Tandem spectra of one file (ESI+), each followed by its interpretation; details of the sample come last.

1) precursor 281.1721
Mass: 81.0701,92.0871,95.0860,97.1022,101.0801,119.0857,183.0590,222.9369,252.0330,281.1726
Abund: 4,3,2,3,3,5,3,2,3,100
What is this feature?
Likely formula C14H26O4 ([M+Na]+, ion C14H26NaO4+). Another ion of the same compound would help confirm this. (p = 0.92). Retention 19.1 min.

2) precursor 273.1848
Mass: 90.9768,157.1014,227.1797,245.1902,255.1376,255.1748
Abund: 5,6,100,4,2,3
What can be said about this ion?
Main product ions: 227.1797 C17H23+, 157.1014 C12H13+. The ion is C18H25O2+. (p = 1.00). Retention 18.6 min.

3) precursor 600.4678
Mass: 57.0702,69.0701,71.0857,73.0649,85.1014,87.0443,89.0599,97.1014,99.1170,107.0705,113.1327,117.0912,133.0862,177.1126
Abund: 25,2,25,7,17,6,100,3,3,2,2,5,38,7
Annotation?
Fragments: 177.1126 C8H17O4+, 133.0862 C6H13O3+, 89.0599 C4H9O2+, 85.1014 C6H13+, 71.0857 C5H11+, 57.0702 C4H9+. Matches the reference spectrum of Polidocanol. Formula C30H62O10, ion [M+NH4]+, structure C(COCCOCCOCCCCCCCCCCCC)OCCOCCOCCOCCOCCOCCO. The spectrum does not place double bonds or branches. Belongs to Organic oxygen compounds > Organooxygen compounds. Retention 20.7 min.

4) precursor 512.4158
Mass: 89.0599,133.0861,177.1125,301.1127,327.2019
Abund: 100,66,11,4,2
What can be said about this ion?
Likely formula C26H54O8 ([M+NH4]+, ion C26H58NO8+). Likely class: Organooxygen compounds. (p = 0.93). Retention 20.5 min.
Ranked candidates for C26H54O8 [M+NH4]+: Dodecylheptaglycol, CCCCCCCCCCCCOCCOCCOCCOCCOCCOCCOCCO 0.32; CCCCCCCCCCC(C)OCCOCCOCCOCCOCCOCCOCCO (in silico) 0.04; other 0.64

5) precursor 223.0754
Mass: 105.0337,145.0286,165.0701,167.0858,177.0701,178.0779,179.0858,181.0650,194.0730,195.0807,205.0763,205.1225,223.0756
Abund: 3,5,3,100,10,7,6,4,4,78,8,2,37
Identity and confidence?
Assigned ions: 195.0807 C14H11O+, 167.0858 C13H11+. The ion is C15H11O2+. (p = 1.00). Retention 18.3 min.

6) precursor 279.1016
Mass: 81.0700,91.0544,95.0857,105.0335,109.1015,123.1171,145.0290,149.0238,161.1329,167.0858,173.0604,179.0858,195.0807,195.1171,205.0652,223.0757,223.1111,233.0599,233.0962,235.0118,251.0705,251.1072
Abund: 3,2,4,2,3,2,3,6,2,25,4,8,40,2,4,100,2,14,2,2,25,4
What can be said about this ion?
Main product ions: 251.0705 C16H11O3+, 233.0599 C16H9O2+, 223.0757 C15H11O2+, 195.0807 C14H11O+, 179.0858 C14H11+, 167.0858 C13H11+. The ion is C18H15O3+. (p = 0.99). Retention 18.3 min.

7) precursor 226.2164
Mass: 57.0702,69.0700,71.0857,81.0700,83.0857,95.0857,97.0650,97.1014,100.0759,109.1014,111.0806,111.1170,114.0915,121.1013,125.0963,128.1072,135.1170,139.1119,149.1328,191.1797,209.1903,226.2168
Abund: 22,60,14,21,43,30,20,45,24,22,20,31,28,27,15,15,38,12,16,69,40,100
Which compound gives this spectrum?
Assigned ions: 191.1797 C14H23+, 97.1014 C7H13+, 69.0700 C5H9+. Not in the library, but it fragments like FA 18:1 amide offset by -56.0626 = -C4H8. So [M+H]+ of C14H27NO. Likely change: C4H8 fewer (shorter chain). Retention 19.8 min.

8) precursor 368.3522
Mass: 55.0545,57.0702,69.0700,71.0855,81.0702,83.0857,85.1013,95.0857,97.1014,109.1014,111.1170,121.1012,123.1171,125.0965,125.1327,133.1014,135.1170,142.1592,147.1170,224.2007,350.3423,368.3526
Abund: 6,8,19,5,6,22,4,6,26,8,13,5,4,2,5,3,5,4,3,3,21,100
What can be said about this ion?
Peaks explained: 350.3423 C23H44NO+, 111.1170 C8H15+, 97.1014 C7H13+, 83.0857 C6H11+, 69.0700 C5H9+, 57.0702 C4H9+. The ion is C23H46NO2+. Likely class: Fatty Acyls. (p = 0.99). Retention 19.0 min.

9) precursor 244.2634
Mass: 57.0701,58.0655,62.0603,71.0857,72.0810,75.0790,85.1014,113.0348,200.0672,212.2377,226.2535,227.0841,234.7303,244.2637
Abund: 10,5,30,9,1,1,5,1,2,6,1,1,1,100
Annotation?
Fragment formulas: 71.0857 C5H11+, 62.0603 C2H8NO+, 57.0701 C4H9+. Likely formula C15H33NO ([M+H]+, ion C15H34NO+). (p = 0.96). Retention 17.8 min.
Ranked candidates for C15H33NO [M+H]+: 2-(tridecan-2-ylamino)ethanol, CCCCCCCCCCCC(C)NCCO 0.15; other 0.85

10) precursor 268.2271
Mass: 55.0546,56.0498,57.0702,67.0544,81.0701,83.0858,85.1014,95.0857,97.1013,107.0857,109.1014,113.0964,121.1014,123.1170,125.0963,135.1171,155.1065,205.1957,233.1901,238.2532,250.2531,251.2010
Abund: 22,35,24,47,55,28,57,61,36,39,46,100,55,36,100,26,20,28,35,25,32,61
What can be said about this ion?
Fragments: 125.0963 C8H13O+, 113.0964 C7H13O+. The ion is C16H30NO2+. (p = 0.99). Retention 18.4 min.

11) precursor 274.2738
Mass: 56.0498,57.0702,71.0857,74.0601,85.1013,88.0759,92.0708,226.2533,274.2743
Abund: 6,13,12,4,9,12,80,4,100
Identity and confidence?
Likely formula C16H35NO2 ([M+H]+, ion C16H36NO2+). (p = 0.76). Retention 17.8 min.

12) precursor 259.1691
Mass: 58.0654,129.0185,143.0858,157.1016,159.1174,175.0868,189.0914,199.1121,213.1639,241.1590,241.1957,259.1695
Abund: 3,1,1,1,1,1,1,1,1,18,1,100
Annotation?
Peaks explained: 241.1590 C17H21O+, 189.0914 C12H13O2+. The ion is C17H23O2+. (p = 0.99). Retention 18.9 min.

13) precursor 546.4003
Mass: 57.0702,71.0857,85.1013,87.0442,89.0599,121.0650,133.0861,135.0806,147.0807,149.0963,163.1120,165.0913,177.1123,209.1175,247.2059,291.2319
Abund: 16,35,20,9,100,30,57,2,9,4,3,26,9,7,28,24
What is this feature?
Fragment formulas: 291.2319 C19H31O2+, 247.2059 C17H27O+, 165.0913 C10H13O2+, 121.0650 C8H9O+, 85.1013 C6H13+, 71.0857 C5H11+. Likely formula C29H52O8 ([M+NH4]+, ion C29H56NO8+). Likely class: Phenol ethers. (p = 0.98). Retention 20.3 min.
Ranked candidates for C29H52O8 [M+NH4]+: CCCCCCCCCc1ccc(OCCOCCOCCOCCOCCOCCOCCO)cc1 0.49; CCCCCCC(C)(C)c1ccc(OCCOCCOCCOCCOCCOCCOCCO)cc1 0.06; CCC(C)CCC(CC)c1ccc(OCCOCCOCCOCCOCCOCCOCCO)cc1 0.05; CC(C)CCCCCCc1ccc(OCCOCCOCCOCCOCCOCCOCCO)cc1 0.03; other 0.37

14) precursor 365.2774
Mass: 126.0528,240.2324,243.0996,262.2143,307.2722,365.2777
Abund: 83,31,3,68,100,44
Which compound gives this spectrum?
Fragment formulas: 307.2722 C17H36N2NaO+, 262.2143 C15H29NNaO+, 240.2324 C15H30NO+, 126.0528 C4H9NNaO2+. Lauramidopropyl betaine, CCCCCCCCCCCC(=O)NCCC[N+](C)(C)CC(=O)[O-] or a close isomer (C19H38N2O3, [M+Na]+). Likely class: Carboxylic acids and derivatives. (p = 0.94). Retention 18.9 min.
Ranked candidates for C19H38N2O3 [M+Na]+: Lauramidopropyl betaine, CCCCCCCCCCCC(=O)NCCC[N+](C)(C)CC(=O)[O-] 0.94; other 0.06

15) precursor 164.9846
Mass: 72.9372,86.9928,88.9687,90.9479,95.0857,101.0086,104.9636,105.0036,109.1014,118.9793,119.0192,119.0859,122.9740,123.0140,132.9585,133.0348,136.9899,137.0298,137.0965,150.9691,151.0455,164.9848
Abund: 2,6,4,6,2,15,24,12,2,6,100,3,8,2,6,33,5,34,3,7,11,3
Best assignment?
No annotation. Retention 18.0 min.

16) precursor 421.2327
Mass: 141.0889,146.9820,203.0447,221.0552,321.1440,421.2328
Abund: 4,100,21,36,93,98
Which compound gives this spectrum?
Fragments: 321.1440 C12H27NaO6P+, 221.0552 C6H15NaO5P+, 146.9820 C2H5NaO4P+. Likely formula C18H39O7P ([M+Na]+, ion C18H39NaO7P+). Likely class: Organic phosphoric acids and derivatives. (p = 1.00). Retention 19.3 min.
Ranked candidates for C18H39O7P [M+Na]+: Tri(butoxyethyl)phosphate, CCCCOCCOP(=O)(OCCOCCCC)OCCOCCCC 0.17; other 0.83

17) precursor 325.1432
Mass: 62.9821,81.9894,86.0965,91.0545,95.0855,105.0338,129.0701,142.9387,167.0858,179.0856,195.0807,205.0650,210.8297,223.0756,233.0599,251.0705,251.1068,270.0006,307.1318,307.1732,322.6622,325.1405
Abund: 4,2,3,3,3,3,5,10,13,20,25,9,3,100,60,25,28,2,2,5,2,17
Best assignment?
Fragments: 251.1068 C17H15O2+, 251.0705 C16H11O3+, 223.0756 C15H11O2+. The ion is C20H21O4+. (p = 0.99). Retention 18.3 min.

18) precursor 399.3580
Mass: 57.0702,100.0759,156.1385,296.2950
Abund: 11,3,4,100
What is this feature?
Fragment formulas: 296.2950 C19H38NO+, 57.0702 C4H9+. Likely formula C23H46N2O3 ([M+H]+, ion C23H47N2O3+). (p = 0.96). Retention 20.7 min.
Ranked candidates for C23H46N2O3 [M+H]+: pendecamaine, CCCCCCCCCCCCCCCC(=O)NCCC[N+](C)(C)CC(=O)[O-] 0.49; other 0.51

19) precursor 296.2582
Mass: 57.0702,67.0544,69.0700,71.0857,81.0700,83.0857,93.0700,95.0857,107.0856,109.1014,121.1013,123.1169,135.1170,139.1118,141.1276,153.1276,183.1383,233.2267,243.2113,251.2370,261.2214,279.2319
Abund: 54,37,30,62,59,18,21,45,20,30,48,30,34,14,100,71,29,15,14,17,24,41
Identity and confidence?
Assigned ions: 153.1276 C10H17O+, 141.1276 C9H17O+, 121.1013 C9H13+, 81.0700 C6H9+, 71.0857 C5H11+, 57.0702 C4H9+. The ion is C18H34NO2+. (p = 1.00). Retention 19.4 min.

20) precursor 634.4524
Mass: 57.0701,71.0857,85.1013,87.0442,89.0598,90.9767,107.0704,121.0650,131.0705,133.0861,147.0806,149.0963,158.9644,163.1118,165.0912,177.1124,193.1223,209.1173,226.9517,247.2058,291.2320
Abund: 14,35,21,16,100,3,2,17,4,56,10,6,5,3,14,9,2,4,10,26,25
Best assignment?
Main product ions: 133.0861 C6H13O3+, 89.0598 C4H9O2+. Neutral formula C33H60O10 ([M+NH4]+); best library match Nonoxynol-9, SMILES C(COCCOCCOCCOCCOCCOCCOCCOCCO)Oc1ccc(CCCCCCCCC)cc1. (Benzenoids / Phenol ethers). Retention 20.2 min.

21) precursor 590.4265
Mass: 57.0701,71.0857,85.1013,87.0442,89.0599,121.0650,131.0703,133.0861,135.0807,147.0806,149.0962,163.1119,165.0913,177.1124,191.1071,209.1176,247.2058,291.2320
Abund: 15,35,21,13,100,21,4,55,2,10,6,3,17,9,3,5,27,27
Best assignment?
Main product ions: 291.2320 C19H31O2+, 247.2058 C17H27O+, 71.0857 C5H11+. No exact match. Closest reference: Nonoxynol-9, CCCCCCCCCc1ccc(OCCOCCOCCOCCOCCOCCOCCOCCOCCO)cc1 ([M+NH4]+ 634.4525), shifted by -44.0262 (-C2H4O). Likely C31H56O9, observed as [M+NH4]+. Retention 20.3 min.

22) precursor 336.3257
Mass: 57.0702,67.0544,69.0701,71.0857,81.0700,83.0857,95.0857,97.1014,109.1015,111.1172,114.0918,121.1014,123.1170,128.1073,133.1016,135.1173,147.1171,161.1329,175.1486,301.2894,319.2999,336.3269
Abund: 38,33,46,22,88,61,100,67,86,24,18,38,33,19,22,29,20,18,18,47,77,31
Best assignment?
Assigned ions: 319.2999 C22H39O+, 109.1015 C8H13+, 95.0857 C7H11+, 81.0700 C6H9+. Likely formula C22H41NO ([M+H]+, ion C22H42NO+). (p = 0.93). Retention 20.5 min.

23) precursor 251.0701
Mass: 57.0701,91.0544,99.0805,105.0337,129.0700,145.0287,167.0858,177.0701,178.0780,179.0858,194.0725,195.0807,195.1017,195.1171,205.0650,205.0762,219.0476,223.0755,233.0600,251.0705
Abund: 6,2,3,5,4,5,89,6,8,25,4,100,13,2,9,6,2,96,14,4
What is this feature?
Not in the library, but it fragments like 1-Hydroxyanthraquinone (O=C1c2ccccc2C(=O)c2c(O)cccc21) offset by +26.0157 = +C2H2. That gives C16H10O3 ([M+H]+). The scaffold is a hypothesis. Possibly an in-source product of scan 17. Retention 18.3 min.

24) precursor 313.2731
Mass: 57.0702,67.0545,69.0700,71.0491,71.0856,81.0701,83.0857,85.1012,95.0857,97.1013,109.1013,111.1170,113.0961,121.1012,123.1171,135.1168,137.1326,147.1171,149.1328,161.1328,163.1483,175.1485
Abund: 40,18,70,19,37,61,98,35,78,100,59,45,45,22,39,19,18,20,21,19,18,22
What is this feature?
Fragments: 109.1013 C8H13+, 97.1013 C7H13+, 95.0857 C7H11+, 83.0857 C6H11+, 81.0701 C6H9+, 69.0700 C5H9+. The ion is C19H37O3+. Likely class: Fatty Acyls. (p = 1.00). Retention 20.1 min.

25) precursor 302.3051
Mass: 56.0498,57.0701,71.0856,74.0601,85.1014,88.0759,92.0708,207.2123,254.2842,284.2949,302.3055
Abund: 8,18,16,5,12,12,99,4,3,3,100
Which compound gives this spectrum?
Likely formula C18H39NO2 ([M+H]+, ion C18H40NO2+). (p = 0.71). Retention 18.5 min.

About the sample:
Acquired on: Q Exactive HF
Preparation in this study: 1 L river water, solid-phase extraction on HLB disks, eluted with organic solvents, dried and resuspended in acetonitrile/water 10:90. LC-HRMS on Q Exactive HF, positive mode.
Sample metadata: extract: solid-phase extraction (HLB disk), acetonitrile/water 10:90; setting: river, Luxembourg monitoring; method: LC-HRMS Q Exactive HF, positive mode; material: river surface water
Data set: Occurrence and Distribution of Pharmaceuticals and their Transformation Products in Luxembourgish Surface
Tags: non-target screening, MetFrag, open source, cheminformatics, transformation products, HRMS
